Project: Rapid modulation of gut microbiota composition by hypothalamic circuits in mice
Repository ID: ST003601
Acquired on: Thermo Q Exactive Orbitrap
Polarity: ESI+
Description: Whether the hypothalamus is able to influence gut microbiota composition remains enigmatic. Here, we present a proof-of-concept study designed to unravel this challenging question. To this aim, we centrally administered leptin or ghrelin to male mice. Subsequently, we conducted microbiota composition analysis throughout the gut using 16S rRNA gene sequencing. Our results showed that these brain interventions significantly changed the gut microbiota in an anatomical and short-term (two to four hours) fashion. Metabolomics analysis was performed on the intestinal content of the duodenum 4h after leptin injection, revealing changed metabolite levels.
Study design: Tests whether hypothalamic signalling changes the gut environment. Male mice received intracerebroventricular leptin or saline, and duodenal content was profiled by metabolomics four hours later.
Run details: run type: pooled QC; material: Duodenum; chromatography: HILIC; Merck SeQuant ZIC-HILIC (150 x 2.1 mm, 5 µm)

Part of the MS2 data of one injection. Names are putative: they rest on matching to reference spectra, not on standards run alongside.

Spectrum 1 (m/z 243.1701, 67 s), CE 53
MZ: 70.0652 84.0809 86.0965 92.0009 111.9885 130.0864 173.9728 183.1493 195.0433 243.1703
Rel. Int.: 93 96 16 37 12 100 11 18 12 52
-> Likely formula C12H22N2O3 ([M+H]+, ion C12H23N2O3+). Class: Carboxylic acids and derivatives.
Assigned peaks: 70.0652 C4H8N+ loss of C8H15NO3; 84.0809 C5H10N+ loss of C7H13NO3; 86.0965 C5H12N+ loss of C7H11NO3; 130.0864 C6H12NO2+ loss of C6H11NO; 183.1493 C10H19N2O+ loss of C2H4O2; 243.1703 C12H23N2O3+ (precursor)

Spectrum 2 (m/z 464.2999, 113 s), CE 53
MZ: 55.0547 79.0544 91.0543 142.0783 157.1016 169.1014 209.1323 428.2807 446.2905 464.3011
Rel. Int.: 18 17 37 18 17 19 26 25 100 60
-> Composition C26H42NO6+; not identified further.
Assigned peaks: 55.0547 C4H7+; 79.0544 C6H7+; 91.0543 C7H7+; 142.0783 C11H10+•; 157.1016 C12H13+; 169.1014 C13H13+; 209.1323 C16H17+; 428.2807 C26H38NO4+ loss of 2 H2O; 446.2905 C26H40NO5+ loss of H2O; 464.3011 C26H42NO6+ (precursor)

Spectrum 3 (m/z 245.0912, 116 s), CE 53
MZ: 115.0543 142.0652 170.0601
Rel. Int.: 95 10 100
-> Likely formula C13H12N2O3 ([M+H]+, ion C13H13N2O3+).
Assigned peaks: 115.0543 C9H7+ loss of C4H6N2O3; 142.0652 C10H8N+ loss of C3H5NO3; 170.0601 C11H8NO+ loss of C2H5NO2
Structure candidates for C13H12N2O3 [M+H]+, most likely first: 2-[3-(1H-indol-2-yl)prop-2-enoylamino]acetic acid, O=C(O)CNC(=O)C=Cc1cc2ccccc2[nH]1, p=0.21; Indolyl-3-acryloylglycine, O=C(O)CNC(=O)C=Cc1c[nH]c2ccccc12, p=0.18; other, p=0.61

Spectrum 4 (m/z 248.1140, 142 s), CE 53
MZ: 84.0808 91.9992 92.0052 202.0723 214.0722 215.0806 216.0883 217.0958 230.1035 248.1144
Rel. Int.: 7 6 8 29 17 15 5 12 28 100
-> Tentative composition C11H14N5O2+.
Assigned peaks: 84.0808 C5H10N+ loss of C6H4N4O2; 202.0723 C9H8N5O+ loss of C2H6O; 214.0722 C10H8N5O+ loss of CH6O; 215.0806 C10H9N5O+•; 216.0883 C10H10N5O+ loss of CH4O; 217.0958 C10H11N5O+•; 230.1035 C11H12N5O+ loss of H2O; 248.1144 C11H14N5O2+ (precursor)
Structure candidates for C11H13N5O2 [M+H]+, most likely first: CC(CO)c1cn2c3nc[nH]c3c(=O)n(C)c2n1 (in silico), p=0.15; other, p=0.85

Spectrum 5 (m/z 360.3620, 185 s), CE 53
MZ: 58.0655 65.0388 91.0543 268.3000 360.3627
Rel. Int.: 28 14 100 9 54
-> Composition C25H46N+; not identified further. Class: Benzene and substituted derivatives.
Assigned peaks: 58.0655 C3H8N+; 65.0388 C5H5+; 91.0543 C7H7+; 268.3000 C18H38N+ loss of C7H8; 360.3627 C25H46N+ (precursor)

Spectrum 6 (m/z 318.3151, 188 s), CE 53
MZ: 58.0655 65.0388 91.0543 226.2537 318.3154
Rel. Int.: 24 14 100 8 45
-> Composition C22H40N+; not identified further. Class: Benzene and substituted derivatives.
Assigned peaks: 58.0655 C3H8N+; 65.0388 C5H5+; 91.0543 C7H7+; 226.2537 C15H32N+ loss of C7H8; 318.3154 C22H40N+ (precursor)

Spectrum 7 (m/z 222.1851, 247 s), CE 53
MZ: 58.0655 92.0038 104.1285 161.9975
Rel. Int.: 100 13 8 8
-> Composition C14H24NO+; not identified further.
Assigned peaks: 58.0655 C3H8N+ loss of C11H16O

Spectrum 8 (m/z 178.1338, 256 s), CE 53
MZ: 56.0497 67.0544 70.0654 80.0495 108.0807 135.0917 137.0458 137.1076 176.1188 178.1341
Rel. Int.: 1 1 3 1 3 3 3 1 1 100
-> Composition C10H16N3+; not identified further.
Assigned peaks: 56.0497 C3H6N+ loss of C7H10N2; 67.0544 C5H7+ loss of C5H9N3; 70.0654 C4H8N+ loss of C6H8N2; 80.0495 C5H6N+ loss of C5H10N2; 108.0807 C7H10N+ loss of C3H6N2; 135.0917 C8H11N2+ loss of C2H5N; 137.1076 C8H13N2+ loss of C2H3N; 178.1341 C10H16N3+ (precursor)

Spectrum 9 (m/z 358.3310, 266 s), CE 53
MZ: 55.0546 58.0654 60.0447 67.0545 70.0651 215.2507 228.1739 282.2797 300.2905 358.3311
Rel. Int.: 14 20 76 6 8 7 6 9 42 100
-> Composition C21H44NO3+; not identified further.
Assigned peaks: 55.0546 C4H7+; 58.0654 C3H8N+; 60.0447 C2H6NO+; 67.0545 C5H7+; 70.0651 C4H8N+; 282.2797 C18H36NO+ loss of C3H8O2; 300.2905 C18H38NO2+ loss of C3H6O; 358.3311 C21H44NO3+ (precursor)
Structure candidates for C21H43NO3 [M+H]+, most likely first: CCCCCCCCCCCCCCC1OC(C)(C)OC1C(N)CO, p=0.07; CCCCCCCCCCCCCCC(O)C1OC(C)(C)OCC1N, p=0.06; other, p=0.87

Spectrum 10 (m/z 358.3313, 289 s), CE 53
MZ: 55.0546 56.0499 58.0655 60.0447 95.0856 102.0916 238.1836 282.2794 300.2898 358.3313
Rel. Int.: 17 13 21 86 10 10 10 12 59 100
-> Likely formula C21H43NO3 ([M+H]+, ion C21H44NO3+).
Assigned peaks: 55.0546 C4H7+; 56.0499 C3H6N+; 58.0655 C3H8N+; 60.0447 C2H6NO+; 95.0856 C7H11+; 102.0916 C5H12NO+; 282.2794 C18H36NO+ loss of C3H8O2; 300.2898 C18H38NO2+ loss of C3H6O; 358.3313 C21H44NO3+ (precursor)

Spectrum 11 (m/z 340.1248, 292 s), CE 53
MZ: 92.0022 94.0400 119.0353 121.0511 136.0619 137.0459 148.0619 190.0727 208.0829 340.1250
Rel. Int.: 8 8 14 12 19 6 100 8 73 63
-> Likely formula C13H17N5O6 ([M+H]+, ion C13H18N5O6+). Class: Purine nucleosides.
Assigned peaks: 94.0400 C4H4N3+; 119.0353 C5H3N4+; 121.0511 C5H5N4+; 136.0619 C5H6N5+; 137.0459 C5H5N4O+; 148.0619 C6H6N5+ loss of C7H12O6; 190.0727 C8H8N5O+ loss of C5H10O5; 208.0829 C8H10N5O2+ loss of C5H8O4; 340.1250 C13H18N5O6+ (precursor)
Structure candidates for C13H17N5O6 [M+H]+, most likely first: O=C(O)CCNc1ncnc2c1ncn2C1OC(CO)C(O)C1O (in silico), p=0.19; other, p=0.81

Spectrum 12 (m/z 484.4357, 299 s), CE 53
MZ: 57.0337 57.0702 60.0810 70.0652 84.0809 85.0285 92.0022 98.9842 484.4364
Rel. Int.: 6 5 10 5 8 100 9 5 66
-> Composition C29H58NO4+; not identified further. Class: Fatty Acyls.
Assigned peaks: 57.0337 C3H5O+; 57.0702 C4H9+; 60.0810 C3H10N+; 70.0652 C4H8N+; 84.0809 C5H10N+; 85.0285 C4H5O2+; 484.4364 C29H58NO4+ (precursor)

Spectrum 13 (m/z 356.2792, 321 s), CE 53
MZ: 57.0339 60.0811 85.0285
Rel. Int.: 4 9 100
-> Composition C20H38NO4+; not identified further. Class: Fatty Acyls.
Assigned peaks: 57.0339 C3H5O+; 60.0811 C3H10N+; 85.0285 C4H5O2+

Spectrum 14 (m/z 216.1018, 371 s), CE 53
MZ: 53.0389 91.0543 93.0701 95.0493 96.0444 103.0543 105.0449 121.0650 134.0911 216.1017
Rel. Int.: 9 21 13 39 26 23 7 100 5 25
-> Composition C13H14NO2+; not identified further.
Assigned peaks: 53.0389 C4H5+ loss of C9H9NO2; 91.0543 C7H7+ loss of C6H7NO2; 93.0701 C7H9+ loss of C6H5NO2; 95.0493 C6H7O+ loss of C7H7NO; 96.0444 C5H6NO+ loss of C8H8O; 103.0543 C8H7+ loss of C5H7NO2; 121.0650 C8H9O+ loss of C5H5NO; 216.1017 C13H14NO2+ (precursor)

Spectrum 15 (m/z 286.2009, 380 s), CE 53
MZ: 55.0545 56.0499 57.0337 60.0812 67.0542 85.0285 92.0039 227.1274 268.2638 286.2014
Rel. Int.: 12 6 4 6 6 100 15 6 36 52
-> CAR 8:1, C15H27NO4, [M+H]+; acylcarnitine by its class-specific fragments.
Assigned peaks: 55.0545 C4H7+; 56.0499 C3H6N+; 57.0337 C3H5O+; 60.0812 C3H10N+; 67.0542 C5H7+; 85.0285 C4H5O2+; 227.1274 C12H19O4+ loss of C3H9N; 286.2014 C15H28NO4+ (precursor)

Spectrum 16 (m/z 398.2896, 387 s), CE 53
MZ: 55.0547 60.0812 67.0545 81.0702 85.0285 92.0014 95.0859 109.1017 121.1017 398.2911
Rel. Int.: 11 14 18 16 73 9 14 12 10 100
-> Lipid: CAR 15:2;O (C22H39NO5, [M+H]+).
Assigned peaks: 55.0547 C4H7+; 60.0812 C3H10N+; 67.0545 C5H7+; 81.0702 C6H9+; 85.0285 C4H5O2+; 95.0859 C7H11+; 109.1017 C8H13+; 121.1017 C9H13+; 398.2911 C22H40NO5+ (precursor)

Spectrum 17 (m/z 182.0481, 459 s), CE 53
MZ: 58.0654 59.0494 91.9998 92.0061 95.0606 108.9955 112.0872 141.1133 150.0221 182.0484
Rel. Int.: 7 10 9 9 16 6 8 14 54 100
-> Composition C5H12NO4S+; not identified further.
Assigned peaks: 58.0654 C3H8N+ loss of C2H4O4S; 59.0494 C3H7O+ loss of C2H5NO3S; 108.9955 C2H5O3S+ loss of C3H7NO; 150.0221 C4H8NO3S+ loss of CH4O; 182.0484 C5H12NO4S+ (precursor)
Structure candidates for C5H11NO4S [M+H]+, most likely first: COC(C)=NCCS(=O)(=O)O (in silico), p=0.14; other, p=0.86

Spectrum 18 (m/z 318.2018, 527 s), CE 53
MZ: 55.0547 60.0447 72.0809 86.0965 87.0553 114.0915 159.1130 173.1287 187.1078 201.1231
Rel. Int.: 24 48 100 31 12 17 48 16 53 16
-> Likely formula C14H27N3O5 ([M+H]+, ion C14H28N3O5+).
Assigned peaks: 55.0547 C4H7+; 60.0447 C2H6NO+; 72.0809 C4H10N+; 86.0965 C5H12N+; 87.0553 C3H7N2O+; 114.0915 C6H12NO+; 159.1130 C7H15N2O2+ loss of C7H13NO3; 173.1287 C8H17N2O2+ loss of C6H11NO3; 187.1078 C8H15N2O3+ loss of C6H13NO2; 201.1231 C9H17N2O3+ loss of C5H11NO2
Structure candidates for C14H27N3O5 [M+H]+, most likely first: Ser-Val-Leu, CC(C)CC(NC(=O)C(NC(=O)C(N)CO)C(C)C)C(=O)O, p=0.12; Ser-Leu-Val, CC(C)CC(NC(=O)C(N)CO)C(=O)NC(C(=O)O)C(C)C, p=0.06; Ser-Val-Ile, CCC(C)C(NC(=O)C(NC(=O)C(N)CO)C(C)C)C(=O)O, p=0.04; other, p=0.78

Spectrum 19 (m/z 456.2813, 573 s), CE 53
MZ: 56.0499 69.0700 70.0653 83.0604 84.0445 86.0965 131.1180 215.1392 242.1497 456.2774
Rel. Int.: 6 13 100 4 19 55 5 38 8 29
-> Composition C21H38N5O6+; not identified further. Class: Polypeptides.
Assigned peaks: 56.0499 C3H6N+; 69.0700 C5H9+; 70.0653 C4H8N+; 83.0604 C4H7N2+; 84.0445 C4H6NO+; 86.0965 C5H12N+; 131.1180 C6H15N2O+; 215.1392 C10H19N2O3+; 242.1497 C11H20N3O3+; 456.2774 C21H38N5O6+ (precursor)

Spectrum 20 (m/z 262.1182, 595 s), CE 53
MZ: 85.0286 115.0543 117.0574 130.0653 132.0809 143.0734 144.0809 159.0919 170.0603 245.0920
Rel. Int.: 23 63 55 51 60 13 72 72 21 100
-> [M+H]+ of Trp-gly (C13H15N3O3); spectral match. NC(Cc1c[nH]c2ccccc12)C(=O)NCC(=O)O. (Organic acids and derivatives / Carboxylic acids and derivatives).
Assigned peaks: 115.0543 C9H7+ loss of C4H9N3O3; 117.0574 C8H7N+•; 130.0653 C9H8N+ indolylmethyl (quinolinium); 132.0809 C9H10N+ (*Cc1c[nH]c2ccccc12); 143.0734 C10H9N+•; 144.0809 C10H10N+ loss of C3H6N2O3; 159.0919 C10H11N2+ tryptophan immonium; 170.0603 C11H8NO+ loss of C2H8N2O2; 245.0920 C13H13N2O3+ loss of NH3

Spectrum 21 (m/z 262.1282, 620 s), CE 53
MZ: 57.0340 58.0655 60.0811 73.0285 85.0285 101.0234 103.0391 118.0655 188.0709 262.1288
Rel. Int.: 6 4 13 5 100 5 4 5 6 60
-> Lipid: CAR 4:1;O2 (C11H19NO6, [M+H]+).
Assigned peaks: 57.0340 C3H5O+; 58.0655 C3H8N+; 60.0811 C3H10N+; 73.0285 C3H5O2+ loss of C8H15NO4; 85.0285 C4H5O2+ loss of C7H15NO4; 101.0234 C4H5O3+ loss of C7H15NO3; 103.0391 C4H7O3+ loss of C7H13NO3; 118.0655 C8H8N+ loss of C3H12O6; 262.1288 C11H20NO6+ (precursor)

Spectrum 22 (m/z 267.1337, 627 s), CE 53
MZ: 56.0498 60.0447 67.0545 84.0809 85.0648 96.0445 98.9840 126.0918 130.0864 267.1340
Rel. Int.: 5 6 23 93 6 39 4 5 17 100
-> Likely formula C13H18N2O4 ([M+H]+, ion C13H19N2O4+). Class: Carboxylic acids and derivatives.
Assigned peaks: 56.0498 C3H6N+; 60.0447 C2H6NO+; 67.0545 C5H7+; 84.0809 C5H10N+ loss of C8H9NO4; 85.0648 C5H9O+ loss of C8H10N2O3; 96.0445 C5H6NO+ loss of C8H13NO3; 126.0918 C7H12NO+ loss of C6H7NO3; 130.0864 C6H12NO2+ loss of C7H7NO2; 267.1340 C13H19N2O4+ (precursor)
Structure candidates for C13H18N2O4 [M+H]+, most likely first: CC(=O)NC(CCCCn1ccc(=O)cc1)C(=O)O (in silico), p=0.12; CC(=O)NC(CCCC[n+]1cccc(O)c1)C(=O)[O-] (in silico), p=0.03; other, p=0.85

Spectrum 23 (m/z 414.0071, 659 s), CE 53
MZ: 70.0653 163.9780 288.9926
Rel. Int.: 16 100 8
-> Not annotated.

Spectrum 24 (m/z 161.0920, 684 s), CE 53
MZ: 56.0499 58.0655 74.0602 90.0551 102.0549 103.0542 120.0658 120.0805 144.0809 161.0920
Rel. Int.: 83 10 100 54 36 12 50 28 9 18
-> Level 3: related to the [M+H]+ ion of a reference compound, CC(=O)NC(C(=O)O)C(C)O, with +HN -O (-0.9840 Da). Likely C6H12N2O3, observed as [M+H]+. The link is tentative.
Assigned peaks: 56.0499 C3H6N+ loss of C3H7NO3; 74.0602 C3H8NO+ loss of C3H5NO2; 102.0549 C4H8NO2+ loss of C2H5NO; 120.0658 C4H10NO3+ loss of C2H3N; 161.0920 C6H13N2O3+ (precursor)

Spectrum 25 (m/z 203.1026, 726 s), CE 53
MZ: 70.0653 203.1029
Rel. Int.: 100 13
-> Composition C8H15N2O4+; not identified further. Class: Carboxylic acids and derivatives.
Assigned peaks: 70.0653 C4H8N+ loss of C4H7NO4; 203.1029 C8H15N2O4+ (precursor)

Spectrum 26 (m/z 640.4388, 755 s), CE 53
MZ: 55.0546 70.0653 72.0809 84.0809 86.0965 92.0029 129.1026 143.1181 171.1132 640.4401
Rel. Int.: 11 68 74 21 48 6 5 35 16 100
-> Likely formula C31H57N7O7 ([M+H]+, ion C31H58N7O7+).
Assigned peaks: 55.0546 C4H7+; 70.0653 C4H8N+; 72.0809 C4H10N+; 84.0809 C5H10N+; 86.0965 C5H12N+; 129.1026 C6H13N2O+; 143.1181 C7H15N2O+; 171.1132 C8H15N2O2+; 640.4401 C31H58N7O7+ (precursor)

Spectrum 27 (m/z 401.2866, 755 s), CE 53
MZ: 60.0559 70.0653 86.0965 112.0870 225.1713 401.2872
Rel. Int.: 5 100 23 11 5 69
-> Likely formula C18H36N6O4 ([M+H]+, ion C18H37N6O4+).
Assigned peaks: 70.0653 C4H8N+; 86.0965 C5H12N+; 112.0870 C5H10N3+; 225.1713 C11H21N4O+ loss of C7H16N2O3; 401.2872 C18H37N6O4+ (precursor)

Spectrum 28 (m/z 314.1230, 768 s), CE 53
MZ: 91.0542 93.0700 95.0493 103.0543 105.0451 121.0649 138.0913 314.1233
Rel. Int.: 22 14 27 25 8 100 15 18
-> Composition C14H20NO7+; not identified further.
Assigned peaks: 91.0542 C7H7+; 93.0700 C7H9+; 95.0493 C6H7O+; 103.0543 C8H7+; 121.0649 C8H9O+ loss of C6H11NO6; 138.0913 C8H12NO+ loss of C6H8O6; 314.1233 C14H20NO7+ (precursor)

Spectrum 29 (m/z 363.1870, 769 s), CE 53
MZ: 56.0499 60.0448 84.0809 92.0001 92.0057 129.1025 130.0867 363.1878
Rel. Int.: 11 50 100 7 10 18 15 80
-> Likely formula C14H26N4O7 ([M+H]+, ion C14H27N4O7+).
Assigned peaks: 56.0499 C3H6N+; 60.0448 C2H6NO+; 84.0809 C5H10N+; 129.1025 C6H13N2O+; 130.0867 C6H12NO2+; 363.1878 C14H27N4O7+ (precursor)
Structure candidates for C14H26N4O7 [M+H]+, most likely first: Ser-Glu-Lys, NCCCCC(NC(=O)C(CCC(=O)O)NC(=O)C(N)CO)C(=O)O, p=0.13; glutamylseryllysine, NCCCCC(NC(=O)C(CO)NC(=O)C(N)CCC(=O)O)C(=O)O, p=0.04; other, p=0.83

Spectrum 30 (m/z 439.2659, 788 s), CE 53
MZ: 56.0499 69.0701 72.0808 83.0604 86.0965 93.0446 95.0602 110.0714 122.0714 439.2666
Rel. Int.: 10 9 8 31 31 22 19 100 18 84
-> Likely formula C20H34N6O5 ([M+H]+, ion C20H35N6O5+). Class: Polypeptides.
Assigned peaks: 56.0499 C3H6N+; 69.0701 C5H9+; 72.0808 C4H10N+; 83.0604 C4H7N2+; 86.0965 C5H12N+; 93.0446 C5H5N2+; 95.0602 C5H7N2+; 110.0714 C5H8N3+; 122.0714 C6H8N3+; 439.2666 C20H35N6O5+ (precursor)
